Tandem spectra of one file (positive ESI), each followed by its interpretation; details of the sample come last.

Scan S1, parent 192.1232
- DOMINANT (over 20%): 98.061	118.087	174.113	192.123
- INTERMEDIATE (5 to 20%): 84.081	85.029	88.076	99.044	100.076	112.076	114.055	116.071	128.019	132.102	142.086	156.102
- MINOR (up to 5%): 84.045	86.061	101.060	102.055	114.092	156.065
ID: Likely formula C8H17NO4 ([M+H]+, ion C8H18NO4+). (p = 0.93). RT 0.6 min.
Peak formulas, by exact mass: 192.123 precursor | 174.113 C8H16NO3+ (H2O lost) | 156.102 C8H14NO2+ (2 H2O lost) | 142.086 C7H12NO2+ (CH6O2 lost) | 132.102 C6H14NO2+ (C2H4O2 lost) | 118.087 C5H12NO2+ (C3H6O2 lost) | 116.071 C5H10NO2+ (C3H8O2 lost) | 114.092 C6H12NO+ (C2H6O3 lost) | 114.055 C5H8NO2+ (C3H10O2 lost) | 112.076 C6H10NO+ (C2H8O3 lost) | 102.055 C4H8NO2+ (C4H10O2 lost) | 101.060 C5H9O2+ (C3H9NO2 lost) | 100.076 C5H10NO+ (C3H8O3 lost) | 99.044 C5H7O2+ (C3H11NO2 lost) | 98.061 C5H8NO+ (C3H10O3 lost) | 88.076 C4H10NO+ | 86.061 C4H8NO+ | 85.029 C4H5O2+ | 84.081 C5H10N+ | 84.045 C4H6NO+

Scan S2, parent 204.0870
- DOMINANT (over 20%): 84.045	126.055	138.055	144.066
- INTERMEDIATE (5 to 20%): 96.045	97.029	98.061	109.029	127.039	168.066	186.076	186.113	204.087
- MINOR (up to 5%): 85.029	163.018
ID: Ion formula C8H14NO5+; adduct and structure open. Possibly formed in the source. (p = 1.00). RT 0.7 min.
Peak formulas, by exact mass: 204.087 precursor | 186.076 C8H12NO4+ (H2O lost) | 168.066 C8H10NO3+ (2 H2O lost) | 144.066 C6H10NO3+ (C2H4O2 lost) | 138.055 C7H8NO2+ (CH6O3 lost) | 127.039 C6H7O3+ (C2H7NO2 lost) | 126.055 C6H8NO2+ (C2H6O3 lost) | 109.029 C6H5O2+ (C2H9NO3 lost) | 98.061 C5H8NO+ | 97.029 C5H5O2+ | 96.045 C5H6NO+ | 85.029 C4H5O2+ | 84.045 C4H6NO+

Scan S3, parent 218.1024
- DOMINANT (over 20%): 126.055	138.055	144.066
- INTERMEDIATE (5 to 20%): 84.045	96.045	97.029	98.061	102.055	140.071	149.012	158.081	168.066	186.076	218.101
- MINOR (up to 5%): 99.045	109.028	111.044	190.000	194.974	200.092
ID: Ion formula C9H16NO5+; adduct and structure open. (p = 1.00). RT 0.8 min.
Peak formulas, by exact mass: 218.101 precursor | 200.092 C9H14NO4+ (H2O lost) | 186.076 C8H12NO4+ (CH4O lost) | 168.066 C8H10NO3+ (CH6O2 lost) | 158.081 C7H12NO3+ (C2H4O2 lost) | 144.066 C6H10NO3+ (C3H6O2 lost) | 140.071 C7H10NO2+ (C2H6O3 lost) | 138.055 C7H8NO2+ (C2H8O3 lost) | 126.055 C6H8NO2+ (C3H8O3 lost) | 111.044 C6H7O2+ | 109.028 C6H5O2+ | 102.055 C4H8NO2+ | 99.045 C5H7O2+ | 98.061 C5H8NO+ | 97.029 C5H5O2+ | 96.045 C5H6NO+ | 84.045 C4H6NO+

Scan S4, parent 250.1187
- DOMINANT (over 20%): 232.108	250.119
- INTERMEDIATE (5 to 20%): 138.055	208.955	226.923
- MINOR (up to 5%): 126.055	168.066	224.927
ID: Best ion formula, uncertain: C12H16N3O3+. (p = 0.77). RT 0.9 min.
Peak formulas, by exact mass: 250.119 precursor | 232.108 C12H14N3O2+ (H2O lost) | 168.066 C8H10NO3+ (C4H6N2 lost) | 138.055 C7H8NO2+ | 126.055 C6H8NO2+

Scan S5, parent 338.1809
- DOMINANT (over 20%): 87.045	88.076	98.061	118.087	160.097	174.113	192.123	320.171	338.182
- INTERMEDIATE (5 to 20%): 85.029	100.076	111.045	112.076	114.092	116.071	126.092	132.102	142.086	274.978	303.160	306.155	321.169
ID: Ion formula C14H28NO8+; adduct and structure open. (p = 0.99). RT 0.9 min.
Peak formulas, by exact mass: 338.182 precursor | 320.171 C14H26NO7+ (H2O lost) | 306.155 C13H24NO7+ (CH4O lost) | 192.123 C8H18NO4+ | 174.113 C8H16NO3+ | 160.097 C7H14NO3+ | 142.086 C7H12NO2+ | 132.102 C6H14NO2+ | 126.092 C7H12NO+ | 118.087 C5H12NO2+ | 116.071 C5H10NO2+ | 114.092 C6H12NO+ | 112.076 C6H10NO+ | 111.045 C6H7O2+ | 100.076 C5H10NO+ | 98.061 C5H8NO+ | 88.076 C4H10NO+ | 87.045 C4H7O2+ | 85.029 C4H5O2+

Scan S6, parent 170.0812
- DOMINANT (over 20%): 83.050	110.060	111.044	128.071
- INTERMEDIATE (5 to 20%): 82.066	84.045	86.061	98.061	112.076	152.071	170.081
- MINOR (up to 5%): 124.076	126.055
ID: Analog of 2-Acetamidophenol (CC(=O)Nc1ccccc1O); mass difference +18.0106, +H2O. That gives C8H12NO3+. Most simply water added: a hydrated form, or a less dehydrated ion of the same compound, position undetermined. The formula is firmer than the structure. RT 1.0 min.
Peak formulas, by exact mass: 170.081 precursor | 152.071 C8H10NO2+ (H2O lost) | 128.071 C6H10NO2+ (C2H2O lost) | 111.044 C6H7O2+ (C2H5NO lost) | 110.060 C6H8NO+ (C2H4O2 lost) | 98.061 C5H8NO+ (C3H4O2 lost) | 83.050 C5H7O+ (C3H5NO2 lost) | 82.066 C5H8N+ (C3H4O3 lost)

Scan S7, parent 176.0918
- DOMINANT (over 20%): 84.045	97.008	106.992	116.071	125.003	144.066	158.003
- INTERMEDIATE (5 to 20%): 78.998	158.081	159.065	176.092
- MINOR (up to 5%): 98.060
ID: Likely formula C7H13NO4 ([M+H]+, ion C7H14NO4+). Class: Carboxylic acids and derivatives. (p = 0.94). RT 1.0 min.
Ranked candidates for C7H13NO4 [M+H]+: dimethyl 2-aminopentanedioate, COC(=O)CCC(N)C(=O)OC, p=0.43 | Poly(gamma-ethyl L-glutamate), CCOC(=O)CCC(N)C(=O)O, p=0.04 | other, p=0.53
Peak formulas, by exact mass: 176.092 precursor | 159.065 C7H11O4+ (NH3 lost) | 158.081 C7H12NO3+ (H2O lost) | 144.066 C6H10NO3+ (CH4O lost) | 116.071 C5H10NO2+ (C2H4O2 lost) | 98.060 C5H8NO+ (C2H6O3 lost) | 84.045 C4H6NO+ (C3H8O3 lost)

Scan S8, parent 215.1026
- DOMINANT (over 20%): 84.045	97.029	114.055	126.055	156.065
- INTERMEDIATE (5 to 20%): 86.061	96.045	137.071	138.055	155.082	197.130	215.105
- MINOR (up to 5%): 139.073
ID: Ion formula C9H15N2O4+; adduct and structure open. (p = 0.99). RT 1.0 min.
Peak formulas, by exact mass: 215.105 precursor | 156.065 C7H10NO3+ (C2H5NO lost) | 155.082 C7H11N2O2+ (C2H4O2 lost) | 138.055 C7H8NO2+ (C2H7NO2 lost) | 137.071 C7H9N2O+ (C2H6O3 lost) | 126.055 C6H8NO2+ (C3H7NO2 lost) | 114.055 C5H8NO2+ | 97.029 C5H5O2+ | 96.045 C5H6NO+ | 86.061 C4H8NO+ | 84.045 C4H6NO+

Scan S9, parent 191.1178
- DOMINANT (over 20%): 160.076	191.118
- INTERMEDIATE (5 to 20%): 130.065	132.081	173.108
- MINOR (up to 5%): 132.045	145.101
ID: Putatively alline (C11H14N2O, [M+H]+): CN1CCC2(O)c3ccccc3NC12. RT 1.8 min.
Peak formulas, by exact mass: 191.118 precursor | 173.108 C11H13N2+ (H2O lost) | 160.076 C10H10NO+ (CH5N lost) | 132.081 C9H10N+ (C2H5NO lost) | 132.045 C8H6NO+ (C3H9N lost) | 130.065 C9H8N+ (C2H7NO lost)

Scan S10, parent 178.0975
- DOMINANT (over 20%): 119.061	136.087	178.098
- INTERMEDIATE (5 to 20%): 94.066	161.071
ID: Likely formula C9H11N3O ([M+H]+, ion C9H12N3O+). (p = 0.93). RT 2.0 min.
Peak formulas, by exact mass: 178.098 precursor | 161.071 C9H9N2O+ (NH3 lost) | 136.087 C7H10N3+ (C2H2O lost) | 119.061 C7H7N2+ (C2H5NO lost) | 94.066 C6H8N+ (C3H4N2O lost)

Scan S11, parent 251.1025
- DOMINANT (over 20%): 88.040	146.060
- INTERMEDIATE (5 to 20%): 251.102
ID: Likely formula C12H14N2O4 ([M+H]+, ion C12H15N2O4+). (p = 0.78). RT 2.4 min.
Ranked candidates for C12H14N2O4 [M+H]+: COC(=O)C(N)CC1(O)C(=O)Nc2ccccc21 (in silico), p=0.10 | other, p=0.90
Peak formulas, by exact mass: 251.102 precursor | 146.060 C9H8NO+ | 88.040 C3H6NO2+

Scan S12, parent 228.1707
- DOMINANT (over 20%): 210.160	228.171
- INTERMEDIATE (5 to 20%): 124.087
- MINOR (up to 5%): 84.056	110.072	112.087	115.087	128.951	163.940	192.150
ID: Ion formula C11H22N3O2+; adduct and structure open. (p = 0.91). RT 2.7 min.
Peak formulas, by exact mass: 228.171 precursor | 210.160 C11H20N3O+ (H2O lost) | 192.150 C11H18N3+ (2 H2O lost) | 124.087 C6H10N3+ | 115.087 C5H11N2O+ | 112.087 C5H10N3+ | 110.072 C5H8N3+ | 84.056 C3H6N3+

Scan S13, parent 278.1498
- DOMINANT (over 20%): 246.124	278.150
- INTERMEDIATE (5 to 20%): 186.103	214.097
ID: Best ion formula, uncertain: C14H20N3O3+. (p = 0.69). RT 2.7 min.
Peak formulas, by exact mass: 278.150 precursor | 246.124 C13H16N3O2+ (CH4O lost) | 214.097 C12H12N3O+ (C2H8O2 lost) | 186.103 C11H12N3+ (C3H8O3 lost)

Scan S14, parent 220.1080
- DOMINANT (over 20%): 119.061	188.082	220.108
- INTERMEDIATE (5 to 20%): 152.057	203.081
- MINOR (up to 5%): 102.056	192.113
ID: Best ion formula, uncertain: C11H14N3O2+. (p = 0.75). RT 2.7 min.
Peak formulas, by exact mass: 220.108 precursor | 192.113 C10H14N3O+ (CO lost) | 188.082 C10H10N3O+ (CH4O lost) | 119.061 C7H7N2+ | 102.056 C4H8NO2+

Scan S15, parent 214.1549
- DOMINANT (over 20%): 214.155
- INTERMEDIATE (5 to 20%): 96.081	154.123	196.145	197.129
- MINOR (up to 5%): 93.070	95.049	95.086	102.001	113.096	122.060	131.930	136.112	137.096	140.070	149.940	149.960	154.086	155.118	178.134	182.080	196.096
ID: Likely formula C10H19N3O2 ([M+H]+, ion C10H20N3O2+). (p = 0.86). RT 2.9 min.
Peak formulas, by exact mass: 214.155 precursor | 197.129 C10H17N2O2+ (NH3 lost) | 196.145 C10H18N3O+ (H2O lost) | 178.134 C10H16N3+ (2 H2O lost) | 155.118 C8H15N2O+ (C2H5NO lost) | 154.123 C9H16NO+ (CH4N2O lost) | 154.086 C8H12NO2+ (C2H8N2 lost) | 140.070 C7H10NO2+ (C3H10N2 lost) | 137.096 C9H13O+ (CH7N3O lost) | 136.112 C9H14N+ (CH6N2O2 lost) | 122.060 C7H8NO+ (C3H12N2O lost) | 113.096 C7H13O+ | 96.081 C6H10N+ | 95.086 C7H11+ | 95.049 C6H7O+ | 93.070 C7H9+

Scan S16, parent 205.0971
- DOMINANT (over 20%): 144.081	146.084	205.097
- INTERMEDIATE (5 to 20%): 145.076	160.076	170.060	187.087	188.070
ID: Likely formula C11H12N2O2 ([M+H]+, ion C11H13N2O2+). (p = 0.75). RT 3.0 min.
Peak formulas, by exact mass: 205.097 precursor | 188.070 C11H10NO2+ (NH3 lost) | 187.087 C11H11N2O+ (H2O lost) | 170.060 C11H8NO+ (H2O + NH3 lost) | 160.076 C10H10NO+ (CH3NO lost) | 146.084 C9H10N2+• | 145.076 C9H9N2+ (C2H4O2 lost) | 144.081 C10H10N+ (CH3NO2 lost)

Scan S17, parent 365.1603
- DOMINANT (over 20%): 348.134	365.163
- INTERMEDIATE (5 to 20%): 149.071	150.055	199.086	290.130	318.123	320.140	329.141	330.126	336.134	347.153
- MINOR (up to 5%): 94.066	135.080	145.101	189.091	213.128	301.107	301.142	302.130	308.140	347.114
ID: Likely formula C20H20N4O3 ([M+H]+, ion C20H21N4O3+). (p = 0.80). RT 3.4 min.
Peak formulas, by exact mass: 365.163 precursor | 348.134 C20H18N3O3+ (NH3 lost) | 336.134 C19H18N3O3+ (CH3N lost) | 329.141 C20H17N4O+ (2 H2O lost) | 320.140 C19H18N3O2+ (CH3NO lost) | 308.140 C18H18N3O2+ (C2H3NO lost) | 302.130 C19H16N3O+ (CH5NO2 lost) | 290.130 C18H16N3O+ (C2H5NO2 lost) | 213.128 C15H17O+ | 199.086 C12H11N2O+ | 189.091 C12H13O2+ | 150.055 C8H8NO2+ | 149.071 C8H9N2O+ | 94.066 C6H8N+

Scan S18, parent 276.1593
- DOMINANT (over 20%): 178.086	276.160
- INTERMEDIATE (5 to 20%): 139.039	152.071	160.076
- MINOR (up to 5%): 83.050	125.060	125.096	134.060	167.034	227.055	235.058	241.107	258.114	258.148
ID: Ion formula C16H22NO3+; adduct and structure open. (p = 0.99). RT 3.4 min.
Peak formulas, by exact mass: 276.160 precursor | 178.086 C10H12NO2+ (C6H10O lost) | 160.076 C10H10NO+ | 152.071 C8H10NO2+ | 139.039 C7H7O3+ | 134.060 C8H8NO+ | 125.096 C8H13O+ | 125.060 C7H9O2+ | 83.050 C5H7O+

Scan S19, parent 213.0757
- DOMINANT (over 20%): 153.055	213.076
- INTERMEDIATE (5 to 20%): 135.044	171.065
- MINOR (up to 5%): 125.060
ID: Likely formula C10H12O5 ([M+H]+, ion C10H13O5+). (p = 0.96). RT 3.4 min.
Ranked candidates for C10H12O5 [M+H]+: Asperlin, CC(=O)OC1C=CC(=O)OC1C1OC1C, p=0.24 | (5-oxo-4,10-dioxatricyclo[5.2.1.02,6]decan-8-yl) acetate, CC(=O)OC1CC2OC1C1C(=O)OCC21, p=0.04 | CC(=O)OC1CC2OC(=O)CC2C1C=O, p=0.03 | other, p=0.69
Peak formulas, by exact mass: 213.076 precursor | 171.065 C8H11O4+ (C2H2O lost) | 153.055 C8H9O3+ (C2H4O2 lost) | 135.044 C8H7O2+ (C2H6O3 lost) | 125.060 C7H9O2+ (C3H4O3 lost)

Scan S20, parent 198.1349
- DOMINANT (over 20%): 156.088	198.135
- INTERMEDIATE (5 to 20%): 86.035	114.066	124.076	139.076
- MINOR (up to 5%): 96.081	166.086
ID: Likely formula C8H15N5O ([M+H]+, ion C8H16N5O+). Class: Triazines. (p = 0.97). RT 3.5 min.
Ranked candidates for C8H15N5O [M+H]+: Atrazine-2-hydroxy, CCNc1nc(O)nc(NC(C)C)n1, p=0.19 | other, p=0.81
Peak formulas, by exact mass: 198.135 precursor | 156.088 C5H10N5O+ (C3H6 lost) | 114.066 C4H8N3O+ (C4H8N2 lost) | 96.081 C6H10N+

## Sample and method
Source given for the study: environmental samples
Acquired on: Q Exactive
Preparation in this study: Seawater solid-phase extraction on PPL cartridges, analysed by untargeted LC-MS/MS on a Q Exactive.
Material: coastal sea water DOM
Extract: PPL solid-phase extraction
Project: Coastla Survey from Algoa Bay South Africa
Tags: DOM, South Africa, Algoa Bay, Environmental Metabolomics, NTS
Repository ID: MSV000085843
